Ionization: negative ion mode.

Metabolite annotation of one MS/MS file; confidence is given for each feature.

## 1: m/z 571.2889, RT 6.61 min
78.959/54 "O3P-" | 152.996/167 "C3H6O5P-" | 241.012/97 "C6H10O8P-" | 255.233/255 "C16H31O2-" | 315.048/37 "C9H16O10P-" | 571.289/1000 "C25H48O12P- (precursor)"
Interpretation: lysophosphatidylinositol; LPI 16:0; C25H49O12P; [M-H]-.

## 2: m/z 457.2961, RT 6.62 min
117.019/441 "C4H5O4-" | 313.181/373 "C20H25O3-" | 357.171/80 "C21H25O5-" | 369.207/93 "C23H29O4-" | 395.297/95 | 413.198/96 | 413.310/69 | 439.285/58 "C28H39O4-" | 457.297/1000 "C28H41O5- (precursor)"
Interpretation: Ion formula C28H41O5-; adduct and structure open. Confidence 0.98.

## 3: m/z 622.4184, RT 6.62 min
88.040/81 "C3H6NO2-" | 193.135/56 "C11H17N2O-" | 228.172/65 "C11H22N3O2-" | 327.204/139 "C15H27N4O4-" | 341.219/198 "C16H29N4O4-" | 497.371/82 "C26H49N4O5-" | 622.420/1000 "C32H56N5O7- (precursor)"
Interpretation: Likely formula C32H57N5O7 ([M-H]-, ion C32H56N5O7-). Class: Peptidomimetics. Confidence 0.98.

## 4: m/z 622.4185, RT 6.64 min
88.040/97 "C3H6NO2-" | 228.172/69 "C11H22N3O2-" | 327.204/152 "C15H27N4O4-" | 341.219/217 "C16H29N4O4-" | 497.371/81 "C26H49N4O5-" | 622.421/1000 "C32H56N5O7- (precursor)"
Interpretation: Likely formula C32H57N5O7 ([M-H]-, ion C32H56N5O7-). Class: Peptidomimetics. Confidence 0.99.

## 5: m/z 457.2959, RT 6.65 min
117.019/423 "C4H5O4-" | 313.181/372 "C20H25O3-" | 357.170/85 "C21H25O5-" | 369.207/92 "C23H29O4-" | 395.297/105 "C27H39O2-" | 413.198/90 | 413.308/93 | 457.296/1000 "C28H41O5- (precursor)"
Interpretation: Ion formula C28H41O5-; adduct and structure open. Confidence 0.98.

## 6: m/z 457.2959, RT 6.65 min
73.029/197 "C3H5O2-" | 117.019/658 "C4H5O4-" | 313.181/479 "C20H25O3-" | 339.269/172 "C24H35O-" | 377.284/165 "C27H37O-" | 395.297/155 | 457.296/1000 "C28H41O5- (precursor)"
Interpretation: Ion formula C28H41O5-; adduct and structure open. Confidence 0.98.

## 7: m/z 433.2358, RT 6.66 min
78.959/916 "O3P-" | 96.970/73 "H2O4P-" | 150.980/25 | 152.996/1000 "C3H6O5P-" | 171.007/30 | 433.236/204 "C21H38O7P- (precursor)"
Interpretation: Likely formula C21H39O7P ([M-H]-, ion C21H38O7P-). Class: Glycerophospholipids. Confidence 1.00.

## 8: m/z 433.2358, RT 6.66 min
78.959/748 "O3P-" | 96.970/76 "H2O4P-" | 150.980/24 | 152.996/1000 "C3H6O5P-" | 171.007/38 | 433.236/150 "C21H38O7P- (precursor)"
Interpretation: Likely formula C21H39O7P ([M-H]-, ion C21H38O7P-). Class: Glycerophospholipids. Confidence 1.00.

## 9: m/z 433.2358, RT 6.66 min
78.959/890 "O3P-" | 96.970/79 "H2O4P-" | 150.980/23 | 152.996/1000 "C3H6O5P-" | 171.007/24 | 433.236/203 "C21H38O7P- (precursor)"
Interpretation: Likely formula C21H39O7P ([M-H]-, ion C21H38O7P-). Class: Glycerophospholipids. Confidence 1.00.

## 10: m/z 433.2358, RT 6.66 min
78.959/822 "O3P-" | 96.970/68 "H2O4P-" | 152.996/1000 "C3H6O5P-" | 433.236/211 "C21H38O7P- (precursor)"
Interpretation: Likely formula C21H39O7P ([M-H]-, ion C21H38O7P-). Class: Glycerophospholipids. Confidence 1.00.

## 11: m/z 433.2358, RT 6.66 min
78.959/634 "O3P-" | 96.970/66 "H2O4P-" | 152.996/1000 "C3H6O5P-" | 433.236/277 "C21H38O7P- (precursor)"
Interpretation: Likely formula C21H39O7P ([M-H]-, ion C21H38O7P-). Class: Glycerophospholipids. Confidence 1.00.

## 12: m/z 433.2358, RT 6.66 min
78.959/699 "O3P-" | 96.970/73 "H2O4P-" | 152.996/1000 "C3H6O5P-"
Interpretation: Likely formula C21H39O7P ([M-H]-, ion C21H38O7P-). Class: Glycerophospholipids. Confidence 1.00.

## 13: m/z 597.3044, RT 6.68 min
78.959/635 "O3P-" | 96.970/149 "H2O4P-" | 152.996/384 "C3H6O5P-" | 241.012/165 "C6H10O8P-" | 281.249/322 "C18H33O2-" | 597.305/1000 "C27H50O12P- (precursor)"
Interpretation: [M-H]- of LPI 18:1, C27H51O12P (rule-based lipid annotation). The chain is known only by its carbons and double bonds.

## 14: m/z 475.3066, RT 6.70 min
71.050/102 "C4H7O-" | 275.238/287 "C19H31O-" | 319.228/141 "C20H31O3-" | 475.307/1000 "C28H43O6- (precursor)"
Interpretation: Ion formula C28H43O6-; adduct and structure open. Confidence 0.95.

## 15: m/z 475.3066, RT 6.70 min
71.050/124 "C4H7O-" | 275.238/340 "C19H31O-" | 279.233/283 "C18H31O2-" | 319.228/169 "C20H31O3-" | 347.223/46 "C21H31O4-" | 475.307/1000 "C28H43O6- (precursor)"
Interpretation: Best ion formula, uncertain: C28H43O6-. Confidence 0.77.

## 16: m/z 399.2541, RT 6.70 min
150.069/171 "C9H10O2-•" | 194.059/832 "C10H10O4-•" | 355.266/74 | 399.254/1000 "C25H35O4- (precursor)"
Interpretation: Likely formula C25H36O4 ([M-H]-, ion C25H35O4-). Class: Prenol lipids. Confidence 0.99.
Candidates for C25H36O4 [M-H]-, with the chance of each: CC(C)=CCCC(C)=CCCC(C)=CCC1(C)C(=O)C(C)=C(O)C(C(=O)O)=C1C (10%); COc1cc(CCC(=O)O)ccc1OCC=C(C)CCC=C(C)CCC=C(C)C (5%); something else (85%)

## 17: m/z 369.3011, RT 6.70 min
59.014/93 "C2H3O2-" | 71.014/30 "C3H3O2-" | 295.264/27 "C19H35O2-" | 297.280/39 "C19H37O2-" | 369.301/1000 "C22H41O4- (precursor)"
Interpretation: Ion formula C22H41O4-; adduct and structure open. Confidence 1.00.

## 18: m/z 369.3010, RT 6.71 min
59.013/91 "C2H3O2-" | 295.264/33 "C19H35O2-" | 297.280/42 "C19H37O2-" | 369.301/1000 "C22H41O4- (precursor)"
Interpretation: Ion formula C22H41O4-; adduct and structure open. Confidence 1.00.

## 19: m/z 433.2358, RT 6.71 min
78.959/845 "O3P-" | 96.970/75 "H2O4P-" | 150.980/22 | 152.996/1000 "C3H6O5P-" | 171.007/27 | 433.236/228 "C21H38O7P- (precursor)"
Interpretation: Likely formula C21H39O7P ([M-H]-, ion C21H38O7P-). Class: Glycerophospholipids. Confidence 1.00.

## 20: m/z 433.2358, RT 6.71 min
78.959/673 "O3P-" | 96.970/78 "H2O4P-" | 152.996/1000 "C3H6O5P-" | 171.007/39 | 433.236/149 "C21H38O7P- (precursor)"
Interpretation: Likely formula C21H39O7P ([M-H]-, ion C21H38O7P-). Class: Glycerophospholipids. Confidence 1.00.

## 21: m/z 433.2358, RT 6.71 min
78.959/844 "O3P-" | 96.970/77 "H2O4P-" | 152.996/1000 "C3H6O5P-" | 227.048/69 "C10H12O4P-" | 433.237/213 "C21H38O7P- (precursor)"
Interpretation: Likely formula C21H39O7P ([M-H]-, ion C21H38O7P-). Class: Glycerophospholipids. Confidence 1.00.

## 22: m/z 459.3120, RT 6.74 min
129.056/129 "C6H9O3-" | 325.254/94 "C23H33O-" | 329.249/122 "C22H33O2-" | 385.275/73 "C25H37O3-" | 441.302/162 "C28H41O4-" | 459.314/1000 "C28H43O5- (precursor)"
Interpretation: Ion formula C28H43O5-; adduct and structure open. Class: Steroids and steroid derivatives. Confidence 1.00.

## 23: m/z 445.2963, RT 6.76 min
109.066/130 "C7H9O-" | 329.285/103 "C23H37O-" | 357.317/58 "C25H41O-" | 383.296/58 "C26H39O2-" | 401.306/213 "C26H41O3-" | 445.296/1000 "C27H41O5- (precursor)"
Interpretation: Ion formula C27H41O5-; adduct and structure open. Confidence 1.00.

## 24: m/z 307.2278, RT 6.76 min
96.960/75 | 149.061/78 "C9H9O2-" | 289.217/172 "C19H29O2-" | 307.228/1000 "C19H31O3- (precursor)"
Interpretation: Ion formula C19H31O3-; adduct and structure open. Confidence 1.00.

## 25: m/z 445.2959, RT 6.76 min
109.066/110 "C7H9O-" | 329.285/92 "C23H37O-" | 357.316/54 "C25H41O-" | 383.295/53 "C26H39O2-" | 401.306/204 "C26H41O3-" | 445.296/1000 "C27H41O5- (precursor)"
Interpretation: Ion formula C27H41O5-; adduct and structure open. Confidence 1.00.

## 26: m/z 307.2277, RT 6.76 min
96.960/180 | 149.061/80 "C9H9O2-" | 261.223/63 "C18H29O-" | 289.217/190 "C19H29O2-" | 307.228/1000 "C19H31O3- (precursor)"
Interpretation: Ion formula C19H31O3-; adduct and structure open. Confidence 1.00.

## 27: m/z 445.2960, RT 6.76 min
109.066/114 "C7H9O-" | 329.285/96 "C23H37O-" | 357.317/54 "C25H41O-" | 383.296/54 "C26H39O2-" | 401.306/196 "C26H41O3-" | 445.296/1000 "C27H41O5- (precursor)"
Interpretation: Ion formula C27H41O5-; adduct and structure open. Confidence 1.00.

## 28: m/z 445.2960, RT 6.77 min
109.066/134 "C7H9O-" | 329.285/115 "C23H37O-" | 357.317/55 "C25H41O-" | 383.296/54 "C26H39O2-" | 401.306/225 "C26H41O3-" | 445.296/1000 "C27H41O5- (precursor)"
Interpretation: Ion formula C27H41O5-; adduct and structure open. Confidence 1.00.

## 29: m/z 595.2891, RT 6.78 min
78.959/74 "O3P-" | 96.970/19 "H2O4P-" | 152.996/185 "C3H6O5P-" | 241.012/128 "C6H10O8P-" | 279.233/300 "C18H31O2-" | 315.049/39 "C9H16O10P-" | 415.225/25 "C21H36O6P-" | 595.290/1000 "C27H48O12P- (precursor)"
Interpretation: Fragments are those of a lysophosphatidylinositol. Mass fits LPI 18:2, C27H49O12P, as [M-H]-.
